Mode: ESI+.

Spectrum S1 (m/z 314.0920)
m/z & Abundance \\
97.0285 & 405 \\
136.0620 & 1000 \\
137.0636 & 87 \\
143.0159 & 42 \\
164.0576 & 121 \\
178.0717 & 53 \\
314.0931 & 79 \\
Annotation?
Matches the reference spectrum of 5'-Deoxy-5'-(methylsulfinyl)adenosine. Formula C11H15N5O4S, ion [M+H]+, structure CS(=O)CC1OC(n2cnc3c(N)ncnc32)C(O)C1O. Compound class: Nucleosides, nucleotides, and analogues / 5'-deoxyribonucleosides. Energy setting: 4.
Peak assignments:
  97.0285: C5H5O2+
  136.0620: C5H6N5+ protonated adenine
  143.0159: C6H7O2S+
  164.0576: C6H6N5O+
  314.0931: C11H16N5O4S+ precursor

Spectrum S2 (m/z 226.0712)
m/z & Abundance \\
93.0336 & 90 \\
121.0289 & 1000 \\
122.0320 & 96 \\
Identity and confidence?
Composition C10H12NO5+; not identified further. Energy setting: 4.
Peak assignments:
  93.0336: C6H5O+
  121.0289: C7H5O2+

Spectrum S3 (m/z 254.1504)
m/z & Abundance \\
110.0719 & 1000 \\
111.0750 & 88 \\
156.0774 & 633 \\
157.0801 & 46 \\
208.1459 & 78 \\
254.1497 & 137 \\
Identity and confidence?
[M+H]+ of C12H19N3O3: 2-(hexanoylamino)-3-(1H-imidazol-5-yl)propanoic acid, CCCCCC(=O)NC(Cc1cnc[nH]1)C(=O)O, or an isomer much like it. Likely class: Carboxylic acids and derivatives. Energy setting: 4.
Peak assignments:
  110.0719: C5H8N3+
  156.0774: C6H10N3O2+
  208.1459: C11H18N3O+
  254.1497: C12H20N3O3+ precursor
Ranked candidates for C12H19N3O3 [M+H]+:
  2-(hexanoylamino)-3-(1H-imidazol-5-yl)propanoic acid, CCCCCC(=O)NC(Cc1cnc[nH]1)C(=O)O: 0.37
  His-C6:0, CCCCCC(=O)NC(Cc1ncc[nH]1)C(=O)O: 0.04
  something else: 0.59
